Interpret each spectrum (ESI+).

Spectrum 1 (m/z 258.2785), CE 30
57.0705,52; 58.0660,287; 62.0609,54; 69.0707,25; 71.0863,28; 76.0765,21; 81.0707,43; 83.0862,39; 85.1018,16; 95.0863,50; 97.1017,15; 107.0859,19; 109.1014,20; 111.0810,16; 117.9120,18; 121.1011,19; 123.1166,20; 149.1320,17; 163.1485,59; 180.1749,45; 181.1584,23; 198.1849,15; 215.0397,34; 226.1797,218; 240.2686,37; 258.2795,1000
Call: Composition C16H36NO+; not identified further. Estimated probability 0.93. It comes off at 965 s.
Peak formulas, by exact mass: 57.0705 C4H9+ | 58.0660 C3H8N+ | 62.0609 C2H8NO+ | 69.0707 C5H9+ | 71.0863 C5H11+ | 76.0765 C3H10NO+ | 81.0707 C6H9+ | 83.0862 C6H11+ | 85.1018 C6H13+ | 95.0863 C7H11+ | 97.1017 C7H13+ | 109.1014 C8H13+ | 123.1166 C9H15+ | 240.2686 C16H34N+ loss of H2O | 258.2795 precursor

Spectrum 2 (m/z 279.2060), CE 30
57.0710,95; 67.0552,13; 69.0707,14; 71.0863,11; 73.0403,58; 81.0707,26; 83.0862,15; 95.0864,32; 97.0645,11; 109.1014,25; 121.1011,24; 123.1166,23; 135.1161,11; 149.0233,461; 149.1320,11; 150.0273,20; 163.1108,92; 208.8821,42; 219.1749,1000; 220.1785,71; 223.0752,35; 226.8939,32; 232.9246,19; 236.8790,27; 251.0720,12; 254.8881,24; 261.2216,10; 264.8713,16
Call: Ion C16H27N2O2+, likely [M+H]+ of C16H26N2O2; structure open. Likely class: Benzene and substituted derivatives. Estimated probability 0.97. It comes off at 966 s.
Peak formulas, by exact mass: 57.0710 C4H9+ | 73.0403 C2H5N2O+ | 219.1749 C15H23O+ loss of CH4N2O
Possible structures for C16H26N2O2 [M+H]+ (probability): (3,5-ditert-butyl-4-hydroxyphenyl)methylurea, CC(C)(C)c1cc(CNC(N)=O)cc(C(C)(C)C)c1O, p=26% | CN(Cc1cc(C(C)(C)C)c(O)c(C(C)(C)C)c1)N=O (in silico), p=12% | not listed, p=62%

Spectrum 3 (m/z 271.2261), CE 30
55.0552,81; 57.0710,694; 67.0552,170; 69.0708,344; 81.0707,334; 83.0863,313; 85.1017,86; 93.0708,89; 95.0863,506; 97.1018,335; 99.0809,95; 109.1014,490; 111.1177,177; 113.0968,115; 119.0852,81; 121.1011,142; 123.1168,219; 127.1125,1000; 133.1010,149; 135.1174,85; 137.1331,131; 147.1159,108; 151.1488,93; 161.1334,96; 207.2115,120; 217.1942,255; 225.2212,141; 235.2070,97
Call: Composition C16H31O3+; not identified further. Estimated probability 1.00. It comes off at 966 s.
Peak formulas, by exact mass: 55.0552 C4H7+ | 57.0710 C4H9+ | 67.0552 C5H7+ | 69.0708 C5H9+ | 81.0707 C6H9+ | 83.0863 C6H11+ | 85.1017 C6H13+ | 93.0708 C7H9+ | 95.0863 C7H11+ | 97.1018 C7H13+ | 99.0809 C6H11O+ | 109.1014 C8H13+ | 111.1177 C8H15+ | 113.0968 C7H13O+ | 119.0852 C9H11+ | 121.1011 C9H13+ | 123.1168 C9H15+ | 127.1125 C8H15O+ | 133.1010 C10H13+ | 135.1174 C10H15+ | 137.1331 C10H17+ | 151.1488 C11H19+ | 207.2115 C15H27+ loss of CH2O2 + H2O | 235.2070 C16H27O+ loss of 2 H2O

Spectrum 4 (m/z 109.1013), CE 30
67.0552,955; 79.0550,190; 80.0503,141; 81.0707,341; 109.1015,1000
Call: Composition C8H13+; not identified further. Estimated probability 1.00. It comes off at 968 s.
Peak formulas, by exact mass: 67.0552 C5H7+ loss of C3H6 | 79.0550 C6H7+ loss of C2H6 | 81.0707 C6H9+ loss of C2H4 | 109.1015 precursor

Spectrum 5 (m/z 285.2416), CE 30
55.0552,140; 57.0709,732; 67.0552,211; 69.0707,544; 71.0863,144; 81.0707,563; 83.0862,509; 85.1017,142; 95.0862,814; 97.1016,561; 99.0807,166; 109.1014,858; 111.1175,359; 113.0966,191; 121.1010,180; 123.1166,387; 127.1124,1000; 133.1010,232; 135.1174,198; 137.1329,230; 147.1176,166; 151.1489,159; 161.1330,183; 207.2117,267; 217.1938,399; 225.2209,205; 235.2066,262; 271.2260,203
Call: Level 3: related to the [M+H]+ ion of Methyl 12-hydroxyoctadecanoate, CCCCCCC(O)CCCCCCCCCCC(=O)OC, with -C2H6 (-30.0470 Da). So [M+H]+ of C17H32O3. The formula is firmer than the structure. It comes off at 968 s.
Peak formulas, by exact mass: 55.0552 C4H7+ | 57.0709 C4H9+ | 67.0552 C5H7+ | 69.0707 C5H9+ | 71.0863 C5H11+ | 81.0707 C6H9+ | 83.0862 C6H11+ | 85.1017 C6H13+ | 95.0862 C7H11+ | 97.1016 C7H13+ | 109.1014 C8H13+ | 111.1175 C8H15+ | 121.1010 C9H13+ | 123.1166 C9H15+ | 133.1010 C10H13+ | 135.1174 C10H15+ | 137.1329 C10H17+ | 147.1176 C11H15+ | 151.1489 C11H19+ | 235.2066 C16H27O+ loss of CH6O2

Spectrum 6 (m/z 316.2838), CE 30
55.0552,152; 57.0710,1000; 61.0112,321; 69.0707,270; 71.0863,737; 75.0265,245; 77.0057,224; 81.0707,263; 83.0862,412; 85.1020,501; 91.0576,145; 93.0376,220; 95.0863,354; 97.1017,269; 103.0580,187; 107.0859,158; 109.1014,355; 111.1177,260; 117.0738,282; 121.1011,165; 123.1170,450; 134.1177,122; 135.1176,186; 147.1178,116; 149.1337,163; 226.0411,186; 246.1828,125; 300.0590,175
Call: Ion C18H38NO3+, likely [M+NH4]+ of C18H34O3; structure open. Estimated probability 0.91. It comes off at 969 s.
Peak formulas, by exact mass: 55.0552 C4H7+ | 57.0710 C4H9+ | 69.0707 C5H9+ | 71.0863 C5H11+ | 81.0707 C6H9+ | 83.0862 C6H11+ | 85.1020 C6H13+ | 95.0863 C7H11+ | 97.1017 C7H13+ | 107.0859 C8H11+ | 109.1014 C8H13+ | 111.1177 C8H15+ | 121.1011 C9H13+ | 123.1170 C9H15+ | 135.1176 C10H15+ | 147.1178 C11H15+ | 149.1337 C11H17+

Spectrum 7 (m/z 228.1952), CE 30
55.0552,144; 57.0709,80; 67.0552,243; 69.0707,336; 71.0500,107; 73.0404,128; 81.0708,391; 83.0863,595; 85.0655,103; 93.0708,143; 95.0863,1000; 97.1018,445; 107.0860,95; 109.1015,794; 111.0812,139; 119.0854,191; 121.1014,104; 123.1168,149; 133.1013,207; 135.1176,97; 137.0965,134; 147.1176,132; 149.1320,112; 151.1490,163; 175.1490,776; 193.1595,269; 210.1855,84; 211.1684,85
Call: Composition C13H26NO2+; not identified further. Likely class: Fatty Acyls. Estimated probability 1.00. It comes off at 971 s.
Peak formulas, by exact mass: 55.0552 C4H7+ | 57.0709 C4H9+ | 67.0552 C5H7+ | 69.0707 C5H9+ | 71.0500 C4H7O+ | 81.0708 C6H9+ | 83.0863 C6H11+ | 85.0655 C5H9O+ | 93.0708 C7H9+ | 95.0863 C7H11+ | 97.1018 C7H13+ | 107.0860 C8H11+ | 109.1015 C8H13+ | 111.0812 C7H11O+ | 119.0854 C9H11+ | 121.1014 C9H13+ | 123.1168 C9H15+ | 133.1013 C10H13+ loss of C3H13NO2 | 135.1176 C10H15+ loss of C3H11NO2 | 147.1176 C11H15+ loss of C2H11NO2 | 151.1490 C11H19+ loss of C2H7NO2 | 175.1490 C13H19+ loss of 2 H2O + NH3 | 193.1595 C13H21O+ loss of H2O + NH3 | 210.1855 C13H24NO+ loss of H2O

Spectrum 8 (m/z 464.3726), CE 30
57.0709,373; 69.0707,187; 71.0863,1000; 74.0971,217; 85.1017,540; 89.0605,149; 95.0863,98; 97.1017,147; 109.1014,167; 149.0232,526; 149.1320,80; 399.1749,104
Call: Composition C28H50NO4+; not identified further. Estimated probability 1.00. It comes off at 972 s.
Peak formulas, by exact mass: 57.0709 C4H9+ | 69.0707 C5H9+ | 71.0863 C5H11+ | 85.1017 C6H13+ | 95.0863 C7H11+ | 97.1017 C7H13+ | 109.1014 C8H13+ | 149.0232 C8H5O3+

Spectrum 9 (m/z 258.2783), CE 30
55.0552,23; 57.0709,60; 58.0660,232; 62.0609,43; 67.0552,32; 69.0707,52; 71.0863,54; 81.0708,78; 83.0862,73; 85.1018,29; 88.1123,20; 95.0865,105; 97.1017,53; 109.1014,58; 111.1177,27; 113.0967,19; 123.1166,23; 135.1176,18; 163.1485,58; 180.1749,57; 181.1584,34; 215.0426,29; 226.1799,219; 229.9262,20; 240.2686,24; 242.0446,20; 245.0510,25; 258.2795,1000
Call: Composition C16H36NO+; not identified further. Estimated probability 0.93. It comes off at 976 s.
Peak formulas, by exact mass: 55.0552 C4H7+ | 57.0709 C4H9+ | 58.0660 C3H8N+ | 62.0609 C2H8NO+ | 67.0552 C5H7+ | 69.0707 C5H9+ | 71.0863 C5H11+ | 81.0708 C6H9+ | 83.0862 C6H11+ | 85.1018 C6H13+ | 88.1123 C5H14N+ | 95.0865 C7H11+ | 97.1017 C7H13+ | 109.1014 C8H13+ | 111.1177 C8H15+ | 113.0967 C7H13O+ | 123.1166 C9H15+ | 240.2686 C16H34N+ loss of H2O | 258.2795 precursor

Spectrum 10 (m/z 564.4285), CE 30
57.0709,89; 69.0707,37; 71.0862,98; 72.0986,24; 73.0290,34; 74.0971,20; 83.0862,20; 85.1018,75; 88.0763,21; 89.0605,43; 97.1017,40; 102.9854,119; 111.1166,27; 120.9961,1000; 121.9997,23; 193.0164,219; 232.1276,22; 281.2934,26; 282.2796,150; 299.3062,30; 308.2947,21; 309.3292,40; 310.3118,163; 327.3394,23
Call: Ion C30H62NO6S+, likely [M+NH4]+ of C30H58O6S; structure open. Estimated probability 0.96. It comes off at 976 s.
Peak formulas, by exact mass: 57.0709 C4H9+ | 71.0862 C5H11+ | 85.1018 C6H13+ | 102.9854 C3H3O2S+ | 120.9961 C3H5O3S+ | 282.2796 C18H36NO+ | 310.3118 C20H40NO+
Possible structures for C30H58O6S [M+NH4]+ (probability): Propanoic acid, 3,3'-sulfonylbis-, didodecyl ester, CCCCCCCCCCCCOC(=O)CCS(=O)(=O)CCC(=O)OCCCCCCCCCCCC, p=15% | CCCCCCCCCCC(C)OC(=O)CCS(=O)(=O)CCC(=O)OC(C)CCCCCCCCCC (in silico), p=3% | not listed, p=82%

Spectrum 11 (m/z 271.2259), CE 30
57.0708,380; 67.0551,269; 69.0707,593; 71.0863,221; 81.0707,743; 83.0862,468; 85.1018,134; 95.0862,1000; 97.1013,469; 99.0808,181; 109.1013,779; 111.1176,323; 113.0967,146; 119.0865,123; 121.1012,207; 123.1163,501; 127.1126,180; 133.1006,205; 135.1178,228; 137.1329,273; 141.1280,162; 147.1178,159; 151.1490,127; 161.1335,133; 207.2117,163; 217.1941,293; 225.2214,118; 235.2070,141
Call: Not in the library, but it fragments like FA 18:2;O offset by -26.0157 = -C2H2. That gives C16H30O3 ([M+H]+). The scaffold is a hypothesis. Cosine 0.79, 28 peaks. It comes off at 977 s.
Peak formulas, by exact mass: 57.0708 C4H9+ | 67.0551 C5H7+ | 69.0707 C5H9+ | 71.0863 C5H11+ | 81.0707 C6H9+ | 83.0862 C6H11+ | 85.1018 C6H13+ | 95.0862 C7H11+ | 97.1013 C7H13+ | 99.0808 C6H11O+ | 109.1013 C8H13+ | 111.1176 C8H15+ | 113.0967 C7H13O+ | 119.0865 C9H11+ | 121.1012 C9H13+ | 123.1163 C9H15+ | 127.1126 C8H15O+ | 135.1178 C10H15+ | 137.1329 C10H17+ | 147.1178 C11H15+ | 235.2070 C16H27O+ loss of 2 H2O

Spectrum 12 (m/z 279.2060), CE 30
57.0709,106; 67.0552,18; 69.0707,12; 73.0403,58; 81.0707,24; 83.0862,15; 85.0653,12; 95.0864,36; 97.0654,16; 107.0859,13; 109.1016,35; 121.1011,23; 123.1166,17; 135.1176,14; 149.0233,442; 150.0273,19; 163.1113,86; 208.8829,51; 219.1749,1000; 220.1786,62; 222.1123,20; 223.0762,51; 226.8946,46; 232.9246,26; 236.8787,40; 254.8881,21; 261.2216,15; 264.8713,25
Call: Ion C16H27N2O2+, likely [M+H]+ of C16H26N2O2; structure open. Likely class: Benzene and substituted derivatives. Estimated probability 0.97. It comes off at 977 s.
Peak formulas, by exact mass: 57.0709 C4H9+ | 73.0403 C2H5N2O+ | 219.1749 C15H23O+ loss of CH4N2O
Possible structures for C16H26N2O2 [M+H]+ (probability): (3,5-ditert-butyl-4-hydroxyphenyl)methylurea, CC(C)(C)c1cc(CNC(N)=O)cc(C(C)(C)C)c1O, p=26% | CN(Cc1cc(C(C)(C)C)c(O)c(C(C)(C)C)c1)N=O (in silico), p=12% | not listed, p=62%

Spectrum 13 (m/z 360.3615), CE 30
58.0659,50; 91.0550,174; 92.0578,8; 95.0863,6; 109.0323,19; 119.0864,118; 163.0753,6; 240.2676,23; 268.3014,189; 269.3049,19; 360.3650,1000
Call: Ion C25H46N+, likely [M]+ of C25H46N; structure open. Likely class: Benzene and substituted derivatives. Estimated probability 0.95. It comes off at 977 s.
Peak formulas, by exact mass: 58.0659 C3H8N+ | 91.0550 C7H7+ | 119.0864 C9H11+ | 268.3014 C18H38N+ loss of C7H8 | 360.3650 precursor
Possible structures for C25H46N [M]+ (probability): (4-ethylphenyl)methyl-dimethyl-tetradecylazanium, CCCCCCCCCCCCCC[N+](C)(C)Cc1ccc(CC)cc1, p=49% | Cetalkonium, CCCCCCCCCCCCCCCC[N+](C)(C)Cc1ccccc1, p=13% | not listed, p=38%

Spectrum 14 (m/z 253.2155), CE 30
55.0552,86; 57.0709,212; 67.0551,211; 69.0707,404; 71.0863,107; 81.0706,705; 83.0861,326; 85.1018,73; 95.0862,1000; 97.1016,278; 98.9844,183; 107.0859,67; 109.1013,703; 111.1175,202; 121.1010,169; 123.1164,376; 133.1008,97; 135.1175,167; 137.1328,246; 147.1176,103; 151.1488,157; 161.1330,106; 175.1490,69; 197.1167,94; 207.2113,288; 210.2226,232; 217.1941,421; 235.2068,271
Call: Composition C16H29O2+; not identified further. Likely class: Fatty Acyls. Estimated probability 1.00. It comes off at 978 s.
Peak formulas, by exact mass: 55.0552 C4H7+ | 57.0709 C4H9+ | 67.0551 C5H7+ | 69.0707 C5H9+ | 71.0863 C5H11+ | 81.0706 C6H9+ | 83.0861 C6H11+ | 85.1018 C6H13+ | 95.0862 C7H11+ | 97.1016 C7H13+ | 107.0859 C8H11+ | 109.1013 C8H13+ | 111.1175 C8H15+ | 121.1010 C9H13+ | 123.1164 C9H15+ | 133.1008 C10H13+ | 135.1175 C10H15+ | 137.1328 C10H17+ | 151.1488 C11H19+ | 175.1490 C13H19+ loss of C3H10O2 | 207.2113 C15H27+ loss of CH2O2 | 235.2068 C16H27O+ loss of H2O

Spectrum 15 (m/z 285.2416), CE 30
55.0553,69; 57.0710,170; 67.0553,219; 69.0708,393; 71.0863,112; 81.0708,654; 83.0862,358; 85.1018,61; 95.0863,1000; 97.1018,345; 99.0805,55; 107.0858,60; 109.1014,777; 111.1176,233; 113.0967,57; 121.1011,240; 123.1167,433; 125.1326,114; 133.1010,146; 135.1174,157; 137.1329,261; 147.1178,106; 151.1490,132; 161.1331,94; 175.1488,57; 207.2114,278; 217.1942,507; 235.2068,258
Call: Composition C17H33O3+; not identified further. Estimated probability 1.00. It comes off at 979 s.
Peak formulas, by exact mass: 55.0553 C4H7+ | 57.0710 C4H9+ | 67.0553 C5H7+ | 69.0708 C5H9+ | 71.0863 C5H11+ | 81.0708 C6H9+ | 83.0862 C6H11+ | 85.1018 C6H13+ | 95.0863 C7H11+ | 97.1018 C7H13+ | 99.0805 C6H11O+ | 107.0858 C8H11+ | 109.1014 C8H13+ | 111.1176 C8H15+ | 113.0967 C7H13O+ | 121.1011 C9H13+ | 123.1167 C9H15+ | 125.1326 C9H17+ | 133.1010 C10H13+ | 135.1174 C10H15+ | 137.1329 C10H17+ | 147.1178 C11H15+ | 151.1490 C11H19+ | 207.2114 C15H27+ loss of C2H6O3 | 235.2068 C16H27O+ loss of CH6O2

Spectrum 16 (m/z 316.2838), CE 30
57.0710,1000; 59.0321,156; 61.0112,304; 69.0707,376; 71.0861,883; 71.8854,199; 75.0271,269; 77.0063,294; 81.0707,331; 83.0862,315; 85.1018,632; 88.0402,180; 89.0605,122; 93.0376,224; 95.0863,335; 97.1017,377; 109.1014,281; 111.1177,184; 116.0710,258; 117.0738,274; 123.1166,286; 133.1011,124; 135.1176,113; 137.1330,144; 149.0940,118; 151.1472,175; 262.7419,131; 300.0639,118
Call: Composition C18H38NO3+; not identified further. Estimated probability 0.99. It comes off at 980 s.
Peak formulas, by exact mass: 57.0710 C4H9+ | 69.0707 C5H9+ | 71.0861 C5H11+ | 81.0707 C6H9+ | 83.0862 C6H11+ | 85.1018 C6H13+ | 95.0863 C7H11+ | 97.1017 C7H13+ | 109.1014 C8H13+ | 111.1177 C8H15+ | 123.1166 C9H15+ | 133.1011 C10H13+ | 135.1176 C10H15+ | 137.1330 C10H17+

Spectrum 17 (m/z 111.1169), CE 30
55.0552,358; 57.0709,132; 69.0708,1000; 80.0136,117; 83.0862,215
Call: Composition C8H15+; not identified further. Estimated probability 1.00. It comes off at 980 s.
Peak formulas, by exact mass: 55.0552 C4H7+ loss of C4H8 | 57.0709 C4H9+ loss of C4H6 | 69.0708 C5H9+ loss of C3H6 | 83.0862 C6H11+ loss of C2H4

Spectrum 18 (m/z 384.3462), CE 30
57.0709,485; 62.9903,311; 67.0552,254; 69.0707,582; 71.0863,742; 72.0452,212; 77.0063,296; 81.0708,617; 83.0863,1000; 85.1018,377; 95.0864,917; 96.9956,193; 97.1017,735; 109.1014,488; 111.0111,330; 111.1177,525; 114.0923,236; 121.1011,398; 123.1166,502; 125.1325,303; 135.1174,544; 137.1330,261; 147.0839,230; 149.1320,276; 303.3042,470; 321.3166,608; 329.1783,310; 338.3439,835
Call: Composition C23H46NO3+; not identified further. Estimated probability 0.99. It comes off at 981 s.
Peak formulas, by exact mass: 57.0709 C4H9+ | 67.0552 C5H7+ | 69.0707 C5H9+ | 71.0863 C5H11+ | 72.0452 C3H6NO+ | 81.0708 C6H9+ | 83.0863 C6H11+ | 85.1018 C6H13+ | 95.0864 C7H11+ | 97.1017 C7H13+ | 109.1014 C8H13+ | 111.1177 C8H15+ | 114.0923 C6H12NO+ | 121.1011 C9H13+ | 123.1166 C9H15+ | 125.1325 C9H17+ | 135.1174 C10H15+ | 137.1330 C10H17+ | 321.3166 C22H41O+ loss of CH5NO2 | 338.3439 C22H44NO+ loss of CH2O2

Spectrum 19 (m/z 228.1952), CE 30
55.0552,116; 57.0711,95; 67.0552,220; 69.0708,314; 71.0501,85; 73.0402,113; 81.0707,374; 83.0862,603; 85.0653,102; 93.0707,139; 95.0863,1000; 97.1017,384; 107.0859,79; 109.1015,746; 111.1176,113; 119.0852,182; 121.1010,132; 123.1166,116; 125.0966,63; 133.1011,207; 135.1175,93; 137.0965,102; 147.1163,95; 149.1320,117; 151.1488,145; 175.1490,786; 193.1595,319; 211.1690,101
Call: Composition C13H26NO2+; not identified further. Likely class: Fatty Acyls. Estimated probability 1.00. It comes off at 982 s.
Peak formulas, by exact mass: 55.0552 C4H7+ | 57.0711 C4H9+ | 67.0552 C5H7+ | 69.0708 C5H9+ | 71.0501 C4H7O+ | 81.0707 C6H9+ | 83.0862 C6H11+ | 85.0653 C5H9O+ | 93.0707 C7H9+ | 95.0863 C7H11+ | 97.1017 C7H13+ | 107.0859 C8H11+ | 109.1015 C8H13+ | 111.1176 C8H15+ | 119.0852 C9H11+ | 121.1010 C9H13+ | 123.1166 C9H15+ | 125.0966 C8H13O+ | 133.1011 C10H13+ loss of C3H13NO2 | 135.1175 C10H15+ loss of C3H11NO2 | 151.1488 C11H19+ loss of C2H7NO2 | 175.1490 C13H19+ loss of 2 H2O + NH3 | 193.1595 C13H21O+ loss of H2O + NH3

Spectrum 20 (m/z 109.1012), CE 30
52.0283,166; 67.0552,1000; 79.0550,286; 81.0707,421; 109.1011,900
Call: Composition C8H13+; not identified further. Estimated probability 1.00. It comes off at 984 s.
Peak formulas, by exact mass: 67.0552 C5H7+ loss of C3H6 | 79.0550 C6H7+ loss of C2H6 | 81.0707 C6H9+ loss of C2H4 | 109.1011 precursor

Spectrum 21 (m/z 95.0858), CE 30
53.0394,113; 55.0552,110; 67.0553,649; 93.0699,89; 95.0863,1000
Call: Composition C7H11+; not identified further. Estimated probability 1.00. It comes off at 986 s.
Peak formulas, by exact mass: 53.0394 C4H5+ loss of C3H6 | 55.0552 C4H7+ loss of C3H4 | 67.0553 C5H7+ loss of C2H4 | 95.0863 precursor

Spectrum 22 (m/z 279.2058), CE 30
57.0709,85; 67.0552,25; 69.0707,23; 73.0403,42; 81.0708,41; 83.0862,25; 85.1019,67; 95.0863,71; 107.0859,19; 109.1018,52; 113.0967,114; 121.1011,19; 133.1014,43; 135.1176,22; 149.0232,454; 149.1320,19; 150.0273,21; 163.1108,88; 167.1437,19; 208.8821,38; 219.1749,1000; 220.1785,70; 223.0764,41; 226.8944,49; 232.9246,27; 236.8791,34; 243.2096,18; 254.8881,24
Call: Ion C16H27N2O2+, likely [M+H]+ of C16H26N2O2; structure open. Likely class: Benzene and substituted derivatives. Estimated probability 0.96. It comes off at 987 s.
Peak formulas, by exact mass: 57.0709 C4H9+ | 73.0403 C2H5N2O+ | 81.0708 C6H9+ | 85.1019 C6H13+ | 95.0863 C7H11+ | 109.1018 C8H13+ | 113.0967 C7H13O+ | 133.1014 C10H13+ | 219.1749 C15H23O+ loss of CH4N2O
Possible structures for C16H26N2O2 [M+H]+ (probability): (3,5-ditert-butyl-4-hydroxyphenyl)methylurea, CC(C)(C)c1cc(CNC(N)=O)cc(C(C)(C)C)c1O, p=26% | CN(Cc1cc(C(C)(C)C)c(O)c(C(C)(C)C)c1)N=O (in silico), p=12% | not listed, p=62%

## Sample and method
Source: Homo sapiens
MS platform: Agilent 6545 QTOF
Strain: MDA-MB-231
Material: breast cancer cells
Extract: 80% methanol
Genotype: control (empty vector)
Run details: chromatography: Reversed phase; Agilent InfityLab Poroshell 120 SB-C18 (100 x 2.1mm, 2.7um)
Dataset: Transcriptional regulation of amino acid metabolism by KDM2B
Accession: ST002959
